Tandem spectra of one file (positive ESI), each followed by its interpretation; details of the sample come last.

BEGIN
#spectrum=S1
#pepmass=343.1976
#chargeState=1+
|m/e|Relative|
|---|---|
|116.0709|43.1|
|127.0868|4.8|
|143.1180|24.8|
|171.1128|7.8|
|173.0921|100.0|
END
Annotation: Likely formula C15H26N4O5 ([M+H]+, ion C15H27N4O5+). Likely class: Polypeptides. Confidence 1.00. Elutes at 1.4 min.
Annotated peaks: 116.0709 C5H10NO2+; 127.0868 C6H11N2O+; 143.1180 C7H15N2O+; 171.1128 C8H15N2O2+ (C7H12N2O3 lost); 173.0921 C7H13N2O3+ (C8H14N2O2 lost)

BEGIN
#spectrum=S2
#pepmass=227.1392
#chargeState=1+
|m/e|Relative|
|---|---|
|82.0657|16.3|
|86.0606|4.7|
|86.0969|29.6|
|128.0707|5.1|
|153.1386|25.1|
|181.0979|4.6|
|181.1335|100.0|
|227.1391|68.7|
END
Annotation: The ion is C11H19N2O3+. Likely class: Carboxylic acids and derivatives. Confidence 1.00. Elutes at 1.5 min.
Annotated peaks: 82.0657 C5H8N+ (C6H11NO3 lost); 86.0606 C4H8NO+ (C7H11NO2 lost); 86.0969 C5H12N+ (C6H7NO3 lost); 128.0707 C6H10NO2+ (C5H9NO lost); 153.1386 C9H17N2+ (C2H2O3 lost); 181.0979 C9H13N2O2+ (C2H6O lost); 181.1335 C10H17N2O+ (CH2O2 lost); 227.1391 C11H19N2O3+ precursor

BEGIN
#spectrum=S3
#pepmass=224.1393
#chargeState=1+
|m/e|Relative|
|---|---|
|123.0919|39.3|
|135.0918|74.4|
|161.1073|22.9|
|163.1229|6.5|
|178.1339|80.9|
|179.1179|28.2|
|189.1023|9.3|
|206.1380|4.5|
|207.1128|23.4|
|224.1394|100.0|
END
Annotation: Likely formula C11H17N3O2 ([M+H]+, ion C11H18N3O2+). Confidence 0.93. Elutes at 1.4 min.
Annotated peaks: 123.0919 C7H11N2+ (C4H7NO2 lost); 135.0918 C8H11N2+ (C3H7NO2 lost); 161.1073 C10H13N2+ (CH5NO2 lost); 163.1229 C10H15N2+ (CH3NO2 lost); 178.1339 C10H16N3+ (CH2O2 lost); 179.1179 C10H15N2O+ (CH3NO lost); 189.1023 C11H13N2O+ (H2O + NH3 lost); 207.1128 C11H15N2O2+ (NH3 lost); 224.1394 C11H18N3O2+ precursor

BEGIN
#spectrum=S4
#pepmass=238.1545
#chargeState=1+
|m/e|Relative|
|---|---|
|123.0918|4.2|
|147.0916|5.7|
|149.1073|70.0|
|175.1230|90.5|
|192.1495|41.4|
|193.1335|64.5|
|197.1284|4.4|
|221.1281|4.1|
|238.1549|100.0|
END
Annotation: Likely formula C12H19N3O2 ([M+H]+, ion C12H20N3O2+). Likely class: Carboxylic acids and derivatives. Confidence 0.87. Elutes at 1.6 min.
Annotated peaks: 123.0918 C7H11N2+ (C5H9NO2 lost); 147.0916 C9H11N2+ (C3H9NO2 lost); 149.1073 C9H13N2+ (C3H7NO2 lost); 175.1230 C11H15N2+ (CH5NO2 lost); 192.1495 C11H18N3+ (CH2O2 lost); 193.1335 C11H17N2O+ (CH3NO lost); 197.1284 C10H17N2O2+ (C2H3N lost); 221.1281 C12H17N2O2+ (NH3 lost); 238.1549 C12H20N3O2+ precursor

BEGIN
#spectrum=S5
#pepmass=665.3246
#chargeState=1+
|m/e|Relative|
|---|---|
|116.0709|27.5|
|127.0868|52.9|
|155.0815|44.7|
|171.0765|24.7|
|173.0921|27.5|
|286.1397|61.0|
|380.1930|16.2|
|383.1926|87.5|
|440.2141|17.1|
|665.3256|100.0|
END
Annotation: Likely formula C29H44N8O10 ([M+H]+, ion C29H45N8O10+). Likely class: Polypeptides. Confidence 0.97. Elutes at 1.5 min.
Possible structures for C29H44N8O10 [M+H]+ (probability): CC(NC(=O)C1CCCN1C(=O)CN)C(=O)NCC(=O)N1CCCC1C(=O)N1CC(O)CC1C(=O)NCC(=O)N1CCCC1C(=O)O (in silico) 0.15; none of these 0.85
Annotated peaks: 116.0709 C5H10NO2+; 127.0868 C6H11N2O+; 155.0815 C7H11N2O2+; 171.0765 C7H11N2O3+; 173.0921 C7H13N2O3+; 440.2141 C19H30N5O7+; 665.3256 C29H45N8O10+ precursor

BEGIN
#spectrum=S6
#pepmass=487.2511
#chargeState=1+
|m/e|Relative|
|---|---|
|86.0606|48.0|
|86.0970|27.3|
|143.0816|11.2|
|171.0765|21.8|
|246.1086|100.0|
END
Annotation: The ion is C20H35N6O8+. Confidence 0.99. Elutes at 1.4 min.
Annotated peaks: 86.0606 C4H8NO+; 86.0970 C5H12N+; 143.0816 C6H11N2O2+; 171.0765 C7H11N2O3+; 246.1086 C9H16N3O5+

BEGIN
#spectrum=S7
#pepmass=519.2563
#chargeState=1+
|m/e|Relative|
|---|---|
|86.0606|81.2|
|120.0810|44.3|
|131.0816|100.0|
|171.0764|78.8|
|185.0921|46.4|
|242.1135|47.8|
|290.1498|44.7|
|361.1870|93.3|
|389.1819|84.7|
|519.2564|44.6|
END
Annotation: Likely formula C24H34N6O7 ([M+H]+, ion C24H35N6O7+). Confidence 0.94. Elutes at 1.6 min.
Annotated peaks: 86.0606 C4H8NO+; 120.0810 C8H10N+; 131.0816 C5H11N2O2+; 171.0764 C7H11N2O3+; 185.0921 C8H13N2O3+; 242.1135 C10H16N3O4+; 290.1498 C15H20N3O3+; 361.1870 C18H25N4O4+ (C6H10N2O3 lost); 389.1819 C19H25N4O5+ (C5H10N2O2 lost); 519.2564 C24H35N6O7+ precursor

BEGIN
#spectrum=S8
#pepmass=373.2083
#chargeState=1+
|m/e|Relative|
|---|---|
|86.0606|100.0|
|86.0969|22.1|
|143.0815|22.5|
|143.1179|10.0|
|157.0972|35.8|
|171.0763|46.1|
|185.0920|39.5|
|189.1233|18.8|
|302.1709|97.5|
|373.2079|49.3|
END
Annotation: Likely formula C16H28N4O6 ([M+H]+, ion C16H29N4O6+). Likely class: Carboxylic acids and derivatives. Confidence 1.00. Elutes at 1.5 min.
Possible structures for C16H28N4O6 [M+H]+ (probability): CC(C)CC(NC(=O)CNC(=O)C1CC(O)CN1C(=O)C(C)N)C(=O)O (in silico) 0.09; CCC(C)C(NC(=O)CNC(=O)C1CC(O)CN1C(=O)C(C)N)C(=O)O (in silico) 0.03; none of these 0.88
Annotated peaks: 86.0606 C4H8NO+; 86.0969 C5H12N+; 143.0815 C6H11N2O2+; 143.1179 C7H15N2O+; 157.0972 C7H13N2O2+; 171.0763 C7H11N2O3+; 185.0920 C8H13N2O3+ (C8H16N2O3 lost); 189.1233 C8H17N2O3+ (C8H12N2O3 lost); 302.1709 C13H24N3O5+ (C3H5NO lost); 373.2079 C16H29N4O6+ precursor

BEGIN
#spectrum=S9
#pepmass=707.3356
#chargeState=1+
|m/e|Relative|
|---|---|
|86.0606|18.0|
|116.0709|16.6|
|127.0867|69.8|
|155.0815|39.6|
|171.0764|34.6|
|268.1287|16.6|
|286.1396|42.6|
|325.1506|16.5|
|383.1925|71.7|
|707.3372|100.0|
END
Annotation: Likely formula C31H46N8O11 ([M+H]+, ion C31H47N8O11+). Likely class: Polypeptides. Confidence 0.93. Elutes at 1.6 min.
Possible structures for C31H46N8O11 [M+H]+ (probability): NCC(=O)N1CCCC1C(=O)N1CC(O)CC1C(=O)NCC(=O)N1CCCC1C(=O)N1CC(O)CC1C(=O)NCC(=O)N1CCCC1C(=O)O (in silico) 0.11; none of these 0.89
Annotated peaks: 86.0606 C4H8NO+; 116.0709 C5H10NO2+; 127.0867 C6H11N2O+; 155.0815 C7H11N2O2+; 171.0764 C7H11N2O3+; 268.1287 C12H18N3O4+; 286.1396 C12H20N3O5+; 707.3372 C31H47N8O11+ precursor

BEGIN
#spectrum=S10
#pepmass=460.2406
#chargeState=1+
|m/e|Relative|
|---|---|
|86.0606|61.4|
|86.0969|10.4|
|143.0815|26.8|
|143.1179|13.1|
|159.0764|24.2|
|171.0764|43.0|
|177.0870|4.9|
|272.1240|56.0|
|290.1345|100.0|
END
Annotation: Likely formula C19H33N5O8 ([M+H]+, ion C19H34N5O8+). Likely class: Carboxylic acids and derivatives. Confidence 0.99. Elutes at 1.6 min.
Annotated peaks: 86.0606 C4H8NO+; 86.0969 C5H12N+; 143.0815 C6H11N2O2+; 143.1179 C7H15N2O+; 159.0764 C6H11N2O3+; 171.0764 C7H11N2O3+; 177.0870 C6H13N2O4+; 272.1240 C11H18N3O5+ (C8H16N2O3 lost); 290.1345 C11H20N3O6+ (C8H14N2O2 lost)

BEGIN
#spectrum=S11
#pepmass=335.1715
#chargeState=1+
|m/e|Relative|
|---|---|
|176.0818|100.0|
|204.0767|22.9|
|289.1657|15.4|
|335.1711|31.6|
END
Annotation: The ion is C16H23N4O4+. Likely class: Carboxylic acids and derivatives. Confidence 1.00. Elutes at 1.6 min.
Annotated peaks: 176.0818 C9H10N3O+ (C7H13NO3 lost); 204.0767 C10H10N3O2+ (C6H13NO2 lost); 289.1657 C15H21N4O2+ (CH2O2 lost); 335.1711 C16H23N4O4+ precursor

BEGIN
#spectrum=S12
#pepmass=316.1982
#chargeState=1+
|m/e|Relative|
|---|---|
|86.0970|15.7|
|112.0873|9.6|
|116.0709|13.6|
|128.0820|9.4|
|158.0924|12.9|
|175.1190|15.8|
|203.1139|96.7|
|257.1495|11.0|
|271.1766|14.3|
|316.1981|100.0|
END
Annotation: Likely formula C13H25N5O4 ([M+H]+, ion C13H26N5O4+). Likely class: Carboxylic acids and derivatives. Confidence 0.97. Elutes at 1.6 min.
Annotated peaks: 86.0970 C5H12N+; 112.0873 C5H10N3+; 116.0709 C5H10NO2+; 128.0820 C5H10N3O+ (C8H16N2O3 lost); 158.0924 C6H12N3O2+ (C7H14N2O2 lost); 175.1190 C6H15N4O2+ (C7H11NO2 lost); 203.1139 C7H15N4O3+ (C6H11NO lost); 257.1495 C12H21N2O4+ (CH5N3 lost); 271.1766 C12H23N4O3+ (CH3NO lost); 316.1981 C13H26N5O4+ precursor

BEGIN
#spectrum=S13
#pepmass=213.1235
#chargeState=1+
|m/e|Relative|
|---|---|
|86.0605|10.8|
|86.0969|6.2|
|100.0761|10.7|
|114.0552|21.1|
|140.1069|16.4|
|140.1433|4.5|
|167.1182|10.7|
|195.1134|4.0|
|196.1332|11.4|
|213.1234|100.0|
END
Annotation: The ion is C10H17N2O3+. Confidence 1.00. Elutes at 1.6 min.
Annotated peaks: 86.0605 C4H8NO+ (C6H9NO2 lost); 86.0969 C5H12N+ (C5H5NO3 lost); 100.0761 C5H10NO+ (C5H7NO2 lost); 114.0552 C5H8NO2+ (C5H9NO lost); 140.1069 C8H14NO+ (C2H3NO2 lost); 167.1182 C9H15N2O+ (CH2O2 lost); 195.1134 C10H15N2O2+ (H2O lost); 213.1234 C10H17N2O3+ precursor

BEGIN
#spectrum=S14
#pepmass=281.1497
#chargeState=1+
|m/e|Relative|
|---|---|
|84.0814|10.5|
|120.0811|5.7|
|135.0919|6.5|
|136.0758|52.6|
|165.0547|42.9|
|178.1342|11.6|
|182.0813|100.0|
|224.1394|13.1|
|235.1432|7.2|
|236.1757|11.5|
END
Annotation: Likely formula C14H20N2O4 ([M+H]+, ion C14H21N2O4+). Likely class: Carboxylic acids and derivatives. Confidence 0.92. Elutes at 1.4 min.
Possible structures for C14H20N2O4 [M+H]+ (probability): 2-(5-aminopentanoylamino)-3-(4-hydroxyphenyl)propanoic acid, NCCCCC(=O)NC(Cc1ccc(O)cc1)C(=O)O 0.07; Val-Tyr, CC(C)C(N)C(=O)NC(Cc1ccc(O)cc1)C(=O)O 0.06; none of these 0.87
Annotated peaks: 84.0814 C5H10N+ (C9H11NO4 lost); 120.0811 C8H10N+ (C6H11NO4 lost); 135.0919 C8H11N2+ (C6H10O4 lost); 136.0758 C8H10NO+ (C6H11NO3 lost); 165.0547 C9H9O3+ (C5H12N2O lost); 182.0813 C9H12NO3+ (C5H9NO lost); 235.1432 C13H19N2O2+ (CH2O2 lost)

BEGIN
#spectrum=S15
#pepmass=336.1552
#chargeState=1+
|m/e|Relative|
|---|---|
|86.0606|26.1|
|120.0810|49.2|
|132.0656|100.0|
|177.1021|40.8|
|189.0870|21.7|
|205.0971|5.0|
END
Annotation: Likely formula C16H21N3O5 ([M+H]+, ion C16H22N3O5+). Likely class: Carboxylic acids and derivatives. Confidence 1.00. Elutes at 1.4 min.
Possible structures for C16H21N3O5 [M+H]+ (probability): NC(Cc1ccccc1)C(=O)NCC(=O)N1CC(O)CC1C(=O)O (in silico) 0.21; none of these 0.79
Annotated peaks: 86.0606 C4H8NO+; 120.0810 C8H10N+; 132.0656 C5H10NO3+; 177.1021 C10H13N2O+ (C6H9NO4 lost); 189.0870 C7H13N2O4+ (C9H9NO lost); 205.0971 C11H13N2O2+ (C5H9NO3 lost)

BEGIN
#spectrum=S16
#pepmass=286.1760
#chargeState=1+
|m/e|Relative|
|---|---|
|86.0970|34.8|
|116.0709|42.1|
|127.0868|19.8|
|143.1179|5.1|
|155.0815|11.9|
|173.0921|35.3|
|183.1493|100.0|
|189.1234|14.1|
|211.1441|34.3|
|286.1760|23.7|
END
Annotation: Likely formula C13H23N3O4 ([M+H]+, ion C13H24N3O4+). Confidence 0.92. Elutes at 1.6 min.
Possible structures for C13H23N3O4 [M+H]+ (probability): CC(C)CC(N)C(=O)NCC(=O)N1CCCC1C(=O)O 0.20; Ile-Gly-Pro, CCC(C)C(N)C(=O)NCC(=O)N1CCCC1C(=O)O 0.05; none of these 0.75
Annotated peaks: 86.0970 C5H12N+; 116.0709 C5H10NO2+ (C8H14N2O2 lost); 127.0868 C6H11N2O+ (C7H13NO3 lost); 143.1179 C7H15N2O+ (C6H9NO3 lost); 155.0815 C7H11N2O2+ (C6H13NO2 lost); 173.0921 C7H13N2O3+ (C6H11NO lost); 183.1493 C10H19N2O+ (C3H5NO3 lost); 189.1234 C8H17N2O3+ (C5H7NO lost); 211.1441 C11H19N2O2+ (C2H5NO2 lost); 286.1760 C13H24N3O4+ precursor

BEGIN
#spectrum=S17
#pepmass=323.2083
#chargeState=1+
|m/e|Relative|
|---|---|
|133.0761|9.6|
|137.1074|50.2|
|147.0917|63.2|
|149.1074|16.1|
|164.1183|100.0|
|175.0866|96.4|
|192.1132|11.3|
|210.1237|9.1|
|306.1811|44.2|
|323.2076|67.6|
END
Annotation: Likely formula C16H26N4O3 ([M+H]+, ion C16H27N4O3+). Likely class: Carboxylic acids and derivatives. Confidence 0.96. Elutes at 1.6 min.
Annotated peaks: 133.0761 C8H9N2+ (C8H18N2O3 lost); 137.1074 C8H13N2+ (C8H14N2O3 lost); 147.0917 C9H11N2+ (C7H16N2O3 lost); 149.1074 C9H13N2+ (C7H14N2O3 lost); 164.1183 C9H14N3+ (C7H13NO3 lost); 175.0866 C10H11N2O+ (C6H16N2O2 lost); 192.1132 C10H14N3O+ (C6H13NO2 lost); 210.1237 C10H16N3O2+ (C6H11NO lost); 306.1811 C16H24N3O3+ (NH3 lost); 323.2076 C16H27N4O3+ precursor

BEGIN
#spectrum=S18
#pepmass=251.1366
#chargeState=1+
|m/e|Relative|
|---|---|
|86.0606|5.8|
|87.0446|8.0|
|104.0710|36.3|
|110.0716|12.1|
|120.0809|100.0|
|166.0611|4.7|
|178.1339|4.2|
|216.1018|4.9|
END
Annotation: Likely formula C11H20N2O3 ([M+Na]+, ion C11H20N2NaO3+). Likely class: Carboxylic acids and derivatives. This ion alone may not settle the call. Confidence 0.92. Elutes at 1.4 min.
Annotated peaks: 86.0606 C4H8NO+ (C7H12NNaO2 lost); 87.0446 C4H7O2+ (C7H13N2NaO lost); 104.0710 C4H10NO2+ (C7H10NNaO lost); 120.0809 C8H10N+ (C3H10NNaO3 lost)

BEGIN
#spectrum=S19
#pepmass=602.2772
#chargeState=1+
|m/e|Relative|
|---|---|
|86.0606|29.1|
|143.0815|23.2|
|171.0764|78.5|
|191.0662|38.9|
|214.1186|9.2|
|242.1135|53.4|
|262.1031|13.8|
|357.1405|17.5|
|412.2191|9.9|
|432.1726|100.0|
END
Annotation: Likely formula C24H39N7O11 ([M+H]+, ion C24H40N7O11+). Confidence 0.99. Elutes at 1.6 min.
Annotated peaks: 86.0606 C4H8NO+; 143.0815 C6H11N2O2+; 171.0764 C7H11N2O3+; 191.0662 C6H11N2O5+; 214.1186 C9H16N3O3+; 242.1135 C10H16N3O4+; 262.1031 C9H16N3O6+; 432.1726 C16H26N5O9+ (C8H14N2O2 lost)

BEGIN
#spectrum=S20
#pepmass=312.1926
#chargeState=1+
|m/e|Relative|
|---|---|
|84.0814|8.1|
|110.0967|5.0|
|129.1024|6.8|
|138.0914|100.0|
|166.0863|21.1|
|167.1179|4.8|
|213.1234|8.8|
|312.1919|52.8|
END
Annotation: Tentative composition C15H26N3O4+. Confidence 0.58. Elutes at 1.4 min.
Possible structures for C15H25N3O4 [M+H]+ (probability): NCCCCC(NC(=O)C1CCCN1C(=O)C1CC1)C(=O)O (in silico) 0.12; none of these 0.88
Annotated peaks: 84.0814 C5H10N+; 110.0967 C7H12N+; 129.1024 C6H13N2O+ (C9H13NO3 lost); 138.0914 C8H12NO+ (C7H14N2O3 lost); 166.0863 C9H12NO2+ (C6H14N2O2 lost); 167.1179 C9H15N2O+ (C6H11NO3 lost); 213.1234 C10H17N2O3+ (C5H9NO lost); 312.1919 C15H26N3O4+ precursor

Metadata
Organism: Alteromonas
Mass spectrometer: Q Exactive
Genotype: wild type
Extract: PPL SPE, not acidified
Medium: iron-supplemented medium
Project: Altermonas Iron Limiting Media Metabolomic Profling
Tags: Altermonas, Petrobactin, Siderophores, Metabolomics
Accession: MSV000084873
